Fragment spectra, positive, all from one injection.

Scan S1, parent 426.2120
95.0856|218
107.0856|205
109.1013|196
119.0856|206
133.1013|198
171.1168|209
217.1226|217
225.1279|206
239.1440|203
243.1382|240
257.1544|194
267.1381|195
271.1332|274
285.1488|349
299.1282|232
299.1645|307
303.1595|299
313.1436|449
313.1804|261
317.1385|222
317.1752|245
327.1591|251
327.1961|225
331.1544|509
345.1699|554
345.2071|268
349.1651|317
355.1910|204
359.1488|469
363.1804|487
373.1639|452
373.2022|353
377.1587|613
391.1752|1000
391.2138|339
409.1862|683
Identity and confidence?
Likely formula C21H28O8 ([M+NH4]+, ion C21H32NO8+). Retention 7.5 min.

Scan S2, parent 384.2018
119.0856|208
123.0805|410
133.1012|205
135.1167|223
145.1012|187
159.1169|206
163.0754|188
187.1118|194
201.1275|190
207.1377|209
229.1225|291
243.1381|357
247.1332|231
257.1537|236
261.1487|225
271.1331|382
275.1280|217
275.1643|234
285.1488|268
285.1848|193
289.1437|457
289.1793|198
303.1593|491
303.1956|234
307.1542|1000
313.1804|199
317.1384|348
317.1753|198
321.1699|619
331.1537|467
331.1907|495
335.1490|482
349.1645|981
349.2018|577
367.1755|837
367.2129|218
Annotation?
Likely formula C19H26O7 ([M+NH4]+, ion C19H30NO7+). Retention 7.5 min.

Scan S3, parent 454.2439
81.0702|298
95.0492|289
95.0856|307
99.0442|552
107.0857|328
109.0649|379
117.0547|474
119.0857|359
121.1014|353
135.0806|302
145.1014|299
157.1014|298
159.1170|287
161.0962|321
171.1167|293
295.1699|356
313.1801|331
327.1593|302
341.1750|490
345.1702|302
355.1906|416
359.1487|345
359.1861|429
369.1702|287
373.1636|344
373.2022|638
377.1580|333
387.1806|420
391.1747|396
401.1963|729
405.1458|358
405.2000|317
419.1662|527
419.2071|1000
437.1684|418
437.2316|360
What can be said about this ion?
Likely formula C23H32O8 ([M+NH4]+, ion C23H36NO8+). Retention 7.5 min.

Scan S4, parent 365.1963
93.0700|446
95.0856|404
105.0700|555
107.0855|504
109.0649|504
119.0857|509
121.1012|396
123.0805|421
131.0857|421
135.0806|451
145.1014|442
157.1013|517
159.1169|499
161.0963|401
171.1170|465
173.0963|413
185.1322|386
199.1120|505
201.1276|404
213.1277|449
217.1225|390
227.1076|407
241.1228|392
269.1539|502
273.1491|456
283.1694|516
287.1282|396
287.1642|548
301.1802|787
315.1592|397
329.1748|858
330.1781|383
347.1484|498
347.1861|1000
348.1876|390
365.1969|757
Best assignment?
Ion formula C20H29O6+; adduct and structure open. Retention 7.5 min.

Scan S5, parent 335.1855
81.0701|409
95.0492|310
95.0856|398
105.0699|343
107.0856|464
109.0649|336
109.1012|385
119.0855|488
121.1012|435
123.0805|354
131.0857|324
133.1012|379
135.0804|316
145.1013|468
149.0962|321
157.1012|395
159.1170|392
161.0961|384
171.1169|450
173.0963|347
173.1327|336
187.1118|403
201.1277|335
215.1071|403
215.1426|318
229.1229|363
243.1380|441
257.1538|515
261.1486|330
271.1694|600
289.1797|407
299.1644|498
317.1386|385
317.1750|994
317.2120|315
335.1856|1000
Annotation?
Ion formula C19H27O5+; adduct and structure open. Retention 7.5 min.

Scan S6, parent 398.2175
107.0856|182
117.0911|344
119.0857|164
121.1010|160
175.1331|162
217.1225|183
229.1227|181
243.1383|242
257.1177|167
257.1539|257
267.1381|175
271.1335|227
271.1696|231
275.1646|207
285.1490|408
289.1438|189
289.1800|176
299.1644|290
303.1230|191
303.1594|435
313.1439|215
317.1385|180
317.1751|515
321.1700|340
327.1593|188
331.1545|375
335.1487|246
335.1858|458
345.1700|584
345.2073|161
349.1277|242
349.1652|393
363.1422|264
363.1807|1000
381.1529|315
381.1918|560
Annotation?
Likely formula C20H28O7 ([M+NH4]+, ion C20H32NO7+). Retention 7.5 min.

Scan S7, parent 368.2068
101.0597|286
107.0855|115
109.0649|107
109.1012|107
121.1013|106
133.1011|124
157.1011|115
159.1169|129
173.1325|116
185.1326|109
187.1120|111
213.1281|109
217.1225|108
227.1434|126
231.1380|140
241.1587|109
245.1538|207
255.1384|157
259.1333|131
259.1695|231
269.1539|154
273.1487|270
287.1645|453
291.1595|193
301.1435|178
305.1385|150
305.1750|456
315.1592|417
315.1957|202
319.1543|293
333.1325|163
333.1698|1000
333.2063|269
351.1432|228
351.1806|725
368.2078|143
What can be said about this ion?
Likely formula C19H26O6 ([M+NH4]+, ion C19H30NO6+). Retention 7.5 min.

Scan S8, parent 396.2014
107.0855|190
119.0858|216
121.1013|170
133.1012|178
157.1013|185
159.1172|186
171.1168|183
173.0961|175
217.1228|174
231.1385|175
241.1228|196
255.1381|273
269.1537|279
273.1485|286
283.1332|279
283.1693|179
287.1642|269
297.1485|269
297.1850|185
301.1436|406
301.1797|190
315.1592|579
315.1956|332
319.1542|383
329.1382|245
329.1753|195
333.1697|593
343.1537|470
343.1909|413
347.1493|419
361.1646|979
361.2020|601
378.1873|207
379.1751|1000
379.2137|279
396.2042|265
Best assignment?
Likely formula C20H26O7 ([M+NH4]+, ion C20H30NO7+). Retention 7.6 min.

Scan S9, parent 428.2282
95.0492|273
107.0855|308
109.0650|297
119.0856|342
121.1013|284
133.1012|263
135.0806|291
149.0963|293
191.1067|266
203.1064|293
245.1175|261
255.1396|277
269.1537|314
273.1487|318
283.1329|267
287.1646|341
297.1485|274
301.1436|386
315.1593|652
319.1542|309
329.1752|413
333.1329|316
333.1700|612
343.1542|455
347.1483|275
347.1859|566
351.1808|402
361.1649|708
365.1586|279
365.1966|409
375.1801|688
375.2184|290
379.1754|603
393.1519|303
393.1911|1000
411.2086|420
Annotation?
Likely formula C21H30O8 ([M+NH4]+, ion C21H34NO8+). Retention 7.6 min.

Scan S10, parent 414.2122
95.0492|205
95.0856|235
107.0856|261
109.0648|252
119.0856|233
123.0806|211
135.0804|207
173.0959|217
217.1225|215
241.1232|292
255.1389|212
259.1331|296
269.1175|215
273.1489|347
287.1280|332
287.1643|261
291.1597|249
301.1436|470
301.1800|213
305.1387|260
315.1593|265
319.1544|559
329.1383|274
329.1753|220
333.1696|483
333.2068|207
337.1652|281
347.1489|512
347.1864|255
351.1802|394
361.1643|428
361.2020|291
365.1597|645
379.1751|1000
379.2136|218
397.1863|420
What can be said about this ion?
Likely formula C20H28O8 ([M+NH4]+, ion C20H32NO8+). Retention 7.6 min.

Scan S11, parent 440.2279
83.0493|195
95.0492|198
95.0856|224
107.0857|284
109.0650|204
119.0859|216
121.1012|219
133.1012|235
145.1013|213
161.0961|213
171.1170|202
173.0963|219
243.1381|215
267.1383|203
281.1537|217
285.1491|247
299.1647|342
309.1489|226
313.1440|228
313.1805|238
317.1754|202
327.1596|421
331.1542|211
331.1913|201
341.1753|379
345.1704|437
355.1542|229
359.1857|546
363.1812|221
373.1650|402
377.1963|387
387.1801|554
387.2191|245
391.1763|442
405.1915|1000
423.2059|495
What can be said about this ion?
Likely formula C22H30O8 ([M+NH4]+, ion C22H34NO8+). Retention 7.6 min.

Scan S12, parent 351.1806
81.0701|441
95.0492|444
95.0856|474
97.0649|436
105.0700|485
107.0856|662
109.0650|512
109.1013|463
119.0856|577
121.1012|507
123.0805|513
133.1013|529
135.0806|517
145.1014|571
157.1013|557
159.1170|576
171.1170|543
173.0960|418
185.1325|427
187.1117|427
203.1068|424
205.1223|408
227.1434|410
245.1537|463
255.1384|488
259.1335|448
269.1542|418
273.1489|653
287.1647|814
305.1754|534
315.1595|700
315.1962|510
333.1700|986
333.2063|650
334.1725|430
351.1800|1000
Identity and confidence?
Ion formula C19H27O6+; adduct and structure open. Retention 7.6 min.

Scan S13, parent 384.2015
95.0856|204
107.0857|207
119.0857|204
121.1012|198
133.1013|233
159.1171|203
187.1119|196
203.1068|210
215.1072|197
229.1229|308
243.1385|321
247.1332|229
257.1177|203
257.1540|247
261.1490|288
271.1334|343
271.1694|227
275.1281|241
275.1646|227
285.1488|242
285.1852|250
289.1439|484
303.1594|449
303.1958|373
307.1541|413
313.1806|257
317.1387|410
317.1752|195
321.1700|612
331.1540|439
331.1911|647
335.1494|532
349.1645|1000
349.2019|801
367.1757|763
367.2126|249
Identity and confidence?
Likely formula C19H26O7 ([M+NH4]+, ion C19H30NO7+). Retention 7.6 min.

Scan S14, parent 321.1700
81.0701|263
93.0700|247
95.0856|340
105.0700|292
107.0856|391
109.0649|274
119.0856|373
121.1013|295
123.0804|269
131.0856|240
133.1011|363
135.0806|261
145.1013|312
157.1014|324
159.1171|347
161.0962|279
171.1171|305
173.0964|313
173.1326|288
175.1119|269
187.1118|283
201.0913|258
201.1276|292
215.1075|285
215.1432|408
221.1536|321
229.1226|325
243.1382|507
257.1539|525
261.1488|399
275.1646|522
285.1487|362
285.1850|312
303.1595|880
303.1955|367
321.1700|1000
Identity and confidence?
Ion formula C18H25O5+; adduct and structure open. Retention 7.6 min.

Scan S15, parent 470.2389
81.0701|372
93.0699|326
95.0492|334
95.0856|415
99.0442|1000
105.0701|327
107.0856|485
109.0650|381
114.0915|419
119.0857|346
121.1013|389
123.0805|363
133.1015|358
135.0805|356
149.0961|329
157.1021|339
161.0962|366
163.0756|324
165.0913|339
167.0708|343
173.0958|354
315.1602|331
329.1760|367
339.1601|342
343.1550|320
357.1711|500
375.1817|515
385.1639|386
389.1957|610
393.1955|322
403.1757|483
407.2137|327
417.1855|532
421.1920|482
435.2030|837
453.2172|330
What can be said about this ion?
Ion formula C23H36NO9+; adduct and structure open. Retention 7.6 min.

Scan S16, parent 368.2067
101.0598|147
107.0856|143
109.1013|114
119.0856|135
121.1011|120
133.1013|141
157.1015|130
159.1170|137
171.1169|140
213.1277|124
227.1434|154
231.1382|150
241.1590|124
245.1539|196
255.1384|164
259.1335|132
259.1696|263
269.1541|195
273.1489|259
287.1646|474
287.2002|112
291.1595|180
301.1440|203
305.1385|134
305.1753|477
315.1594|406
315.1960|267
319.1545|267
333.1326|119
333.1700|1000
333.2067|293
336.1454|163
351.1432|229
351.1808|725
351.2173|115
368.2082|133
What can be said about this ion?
Likely formula C19H26O6 ([M+NH4]+, ion C19H30NO6+). Retention 7.6 min.

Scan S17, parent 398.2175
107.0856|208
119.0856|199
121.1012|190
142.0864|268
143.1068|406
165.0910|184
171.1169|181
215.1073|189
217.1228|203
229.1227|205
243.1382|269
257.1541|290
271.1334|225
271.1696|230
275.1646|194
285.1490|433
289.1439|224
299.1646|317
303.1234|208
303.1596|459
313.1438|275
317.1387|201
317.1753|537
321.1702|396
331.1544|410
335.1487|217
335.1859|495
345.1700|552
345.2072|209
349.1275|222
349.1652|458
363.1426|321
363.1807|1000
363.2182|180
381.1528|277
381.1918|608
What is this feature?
Ion formula C20H32NO7+; adduct and structure open. Retention 7.6 min.

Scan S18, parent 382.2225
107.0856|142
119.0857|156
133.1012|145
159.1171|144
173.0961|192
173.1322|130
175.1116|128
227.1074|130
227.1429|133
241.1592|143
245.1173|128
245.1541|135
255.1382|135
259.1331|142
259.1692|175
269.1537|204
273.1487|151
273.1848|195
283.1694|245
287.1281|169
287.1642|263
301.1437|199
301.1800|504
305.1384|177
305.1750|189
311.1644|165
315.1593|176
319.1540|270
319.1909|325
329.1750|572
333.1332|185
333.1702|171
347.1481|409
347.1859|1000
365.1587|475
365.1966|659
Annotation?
Likely formula C20H28O6 ([M+NH4]+, ion C20H32NO6+). Retention 7.7 min.

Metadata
Source given for the study: environmental samples
MS platform: Q Exactive
Study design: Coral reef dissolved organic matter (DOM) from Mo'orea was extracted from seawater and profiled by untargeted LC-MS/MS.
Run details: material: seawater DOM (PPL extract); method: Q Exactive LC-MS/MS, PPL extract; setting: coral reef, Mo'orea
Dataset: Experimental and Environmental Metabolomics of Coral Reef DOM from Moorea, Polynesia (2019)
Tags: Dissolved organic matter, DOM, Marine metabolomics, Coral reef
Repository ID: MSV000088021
